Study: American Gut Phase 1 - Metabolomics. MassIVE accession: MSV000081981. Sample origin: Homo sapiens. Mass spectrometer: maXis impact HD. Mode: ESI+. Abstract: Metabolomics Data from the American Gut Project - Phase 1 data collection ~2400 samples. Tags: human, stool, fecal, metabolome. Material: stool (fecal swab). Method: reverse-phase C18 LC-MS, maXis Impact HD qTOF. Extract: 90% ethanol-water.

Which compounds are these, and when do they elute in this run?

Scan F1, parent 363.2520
119.0852 (63, C9H11+), 147.1184 (51), 159.1166 (64, C12H15+), 171.1173 (57), 173.1300 (128), 185.1318 (56, C14H17+ loss of C8H18O4), 187.1480 (56, C14H19+ loss of C8H16O4), 199.1474 (52, C15H19+ loss of C7H16O4), 281.2255 (148, C21H29+ loss of CH6O4), 299.2361 (413, C21H31O+ loss of CH2O2 + H2O), 300.2384 (76), 317.2469 (425, C21H33O2+ loss of CH2O2), 318.2508 (118), 327.2313 (128, C22H31O2+ loss of 2 H2O), 345.2420 (999, C22H33O3+ loss of H2O), 346.2438 (175), 361.2327 (205), 363.2505 (237, C22H35O4+ precursor)
Result: Likely formula C22H34O4 ([M+H]+, ion C22H35O4+). Estimated probability 0.93. Retention time: 257 s.

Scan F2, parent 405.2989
151.0748 (999, C9H11O2+), 152.0775 (94), 191.1056 (111, C12H15O2+), 227.1996 (43, C14H27O2+ loss of C11H14O2), 387.2881 (165, C25H39O3+ loss of H2O), 388.2919 (44)
Result: Ion formula C25H41O4+; adduct and structure open. Likely class: Prenol lipids. Estimated probability 1.00. Retention time: 410 s.

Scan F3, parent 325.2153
81.0695 (163, C6H9+), 95.0835 (93), 121.0639 (641, C8H9O+), 123.1166 (420, C9H15+), 135.1156 (170, C10H15+ loss of C12H14O2), 147.0776 (114), 147.1160 (142, C11H15+ loss of C11H14O2), 161.0943 (99), 163.1461 (108), 191.1425 (140, C13H19O+ loss of C9H10O), 217.1573 (205, C15H21O+ loss of C7H8O), 265.1393 (245), 266.1439 (92), 267.1728 (115, C19H23O+ loss of C3H6O), 297.2208 (88, C21H29O+ loss of CO), 307.2067 (305), 323.1804 (591), 325.2162 (999, C22H29O2+ precursor)
Result: Ion formula C22H29O2+; adduct and structure open. Estimated probability 1.00. Retention time: 301 s.
Ranked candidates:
  11% 3-oxo-23,24-bisnorchola-1,4-dien-22-oate, CC(C(=O)O)C1CCC2C3CCC4=CC(=O)C=CC4(C)C3CCC12C as [M+H-H2O]+
  6% CC12C=CC(=O)C=C1CCC1C2CCC2(C)C1CCC21CCC1=O as [M+H]+
  83% none of these

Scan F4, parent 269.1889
81.0689 (139, C6H9+ loss of C13H16O), 91.0531 (98, C7H7+ loss of C12H18O), 107.0841 (88, C8H11+ loss of C11H14O), 112.0862 (56), 118.9589 (54), 121.0640 (594, C8H9O+ loss of C11H16), 122.0665 (78), 135.0746 (56), 135.1165 (999, C10H15+ loss of C9H10O), 147.0808 (97, C10H11O+ loss of C9H14), 147.1160 (117, C11H15+ loss of C8H10O), 158.0757 (75), 159.0797 (200, C11H11O+ loss of C8H14), 161.0928 (122), 173.0983 (73), 175.1052 (53), 254.1002 (63), 269.1886 (441, C19H25O+ precursor)
Result: Ion formula C19H25O+; adduct and structure open. Likely class: Steroids and steroid derivatives. Estimated probability 1.00. Retention time: 301 s.

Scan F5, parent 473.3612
133.0994 (157), 147.1167 (213, C11H15+), 173.1341 (170), 179.1476 (172), 187.1461 (325, C14H19+), 189.1590 (147), 191.1777 (522, C14H23+), 201.1608 (256), 205.1569 (195, C14H21O+), 294.1371 (129), 409.3170 (210), 409.3459 (208, C29H45O+ loss of CH2O2 + H2O), 427.3629 (347), 439.3189 (152, C29H43O3+ loss of CH6O), 453.2941 (129), 455.3524 (999, C30H47O3+ loss of H2O), 456.3537 (360), 471.3076 (165)
Result: Ion formula C30H49O4+; adduct and structure open. Estimated probability 0.99. Retention time: 361 s.
Ranked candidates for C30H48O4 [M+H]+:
  23% Echinocystic acid, CC1(C)CCC2(C(=O)O)C(O)CC3(C)C(=CCC4C5(C)CCC(O)C(C)(C)C5CCC43C)C2C1
  4% Corosolic acid, CC1CCC2(C(=O)O)CCC3(C)C(=CCC4C5(C)CC(O)C(O)C(C)(C)C5CCC43C)C2C1C
  73% none of these

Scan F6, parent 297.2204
81.0689 (203, C6H9+), 91.0521 (92), 95.0856 (149, C7H11+), 121.0646 (724, C8H9O+ loss of C13H20), 121.1002 (213, C9H13+ loss of C12H16O), 122.0654 (125), 135.0808 (205, C9H11O+ loss of C12H18), 135.1161 (173, C10H15+ loss of C11H14O), 137.1315 (142, C10H17+ loss of C11H12O), 147.0803 (275, C10H11O+ loss of C11H18), 159.0777 (94), 161.0954 (145, C11H13O+ loss of C10H16), 163.1490 (599), 173.0954 (407, C12H13O+ loss of C9H16), 175.1456 (140), 177.1647 (144), 201.1228 (108), 297.2206 (999, C21H29O+ precursor)
Result: Ion formula C21H29O+; adduct and structure open. Likely class: Steroids and steroid derivatives. Estimated probability 1.00. Retention time: 299 s.
Ranked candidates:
  11% CCC1(O)CCC2C3CCC4=CC(=O)C=CC4(C)C3CCC21C as [M+H-H2O]+
  7% CC=C1CCC2C3CCC4=CC(=O)C=CC4(C)C3CCC12C as [M+H]+
  5% 17beta-Hydroxy-7alpha,17-dimethylandrosta-1,4-dien-3-one, CC1CC2=CC(=O)C=CC2(C)C2CCC3(C)C(CCC3(C)O)C12 as [M+H-H2O]+
  77% none of these

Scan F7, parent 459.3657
165.0902 (324, C10H13O2+), 166.0910 (67), 309.2773 (999, C20H37O2+ loss of C6H14O4), 310.2808 (195), 413.3389 (100), 414.3497 (63), 441.3370 (95), 442.3350 (56)
Result: Likely formula C26H50O6 ([M+H]+, ion C26H51O6+). Likely class: Fatty Acyls. Estimated probability 0.95. Retention time: 464 s.

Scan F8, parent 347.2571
109.1010 (195, C8H13+), 119.0849 (260, C9H11+), 121.0996 (486), 123.1155 (109, C9H15+), 135.1165 (277, C10H15+), 137.0955 (101, C9H13O+), 147.1154 (191, C11H15+), 161.1325 (326, C12H17+ loss of C10H18O3), 165.0905 (365, C10H13O2+ loss of C12H22O), 175.1456 (159), 187.1460 (109), 201.1649 (112), 255.2088 (320, C19H27+ loss of C3H8O3), 256.2129 (114), 311.2400 (230), 329.2466 (999, C22H33O2+ loss of H2O), 330.2542 (243, C22H34O2+•), 347.2621 (240)
Result: Ion formula C22H35O3+; adduct and structure open. Estimated probability 0.99. Retention time: 343 s.

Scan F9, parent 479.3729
95.0851 (280, C7H11+), 109.1031 (104), 119.0833 (111), 165.0900 (999, C10H13O2+), 166.0886 (90), 177.0888 (152), 191.1097 (117), 203.1037 (147), 205.1222 (246, C13H17O2+), 231.1414 (104), 339.2895 (312, C21H39O3+ loss of C8H12O2), 340.2914 (112), 425.3402 (539, C29H45O2+ loss of 3 H2O), 426.3496 (394, C29H46O2+•), 443.3498 (703, C29H47O3+ loss of 2 H2O), 444.3523 (88), 445.3536 (111), 462.2871 (159)
Result: Likely formula C29H50O5 ([M+H]+, ion C29H51O5+). Likely class: Prenol lipids. Estimated probability 0.93. Retention time: 361 s.
Ranked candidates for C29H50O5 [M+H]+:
  29% Cc1c(C)c2c(c(C)c1O)CCC(C)(CCCC(C)CCCC(C)(O)CCC(O)C(C)(C)O)O2
  7% Cc1c(C)c2c(c(C)c1O)CCC(C)(CCCC(CO)CCCC(CO)CCCC(C)CO)O2
  6% CCC(O)C(O)CCC(C)(O)CCCC(C)CCCC1(C)CCc2c(C)c(O)c(C)c(C)c2O1
  58% none of these

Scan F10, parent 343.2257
133.1020 (156), 135.1172 (128, C10H15+), 159.1180 (91), 171.1171 (173, C13H15+ loss of C9H16O3), 173.1302 (104), 177.1249 (95), 187.1474 (423, C14H19+ loss of C8H12O3), 188.1501 (143), 269.1892 (191, C19H25O+ loss of C3H6O2), 271.2044 (220, C19H27O+ loss of C3H4O2), 297.2218 (801, C21H29O+ loss of CH2O2), 298.2235 (244), 313.2108 (133), 315.2300 (999, C21H31O2+ loss of CO), 316.2308 (186), 327.1982 (91), 341.2128 (114), 343.2230 (262, C22H31O3+ precursor)
Result: Ion formula C22H31O3+; adduct and structure open. Estimated probability 0.95. Retention time: 273 s.
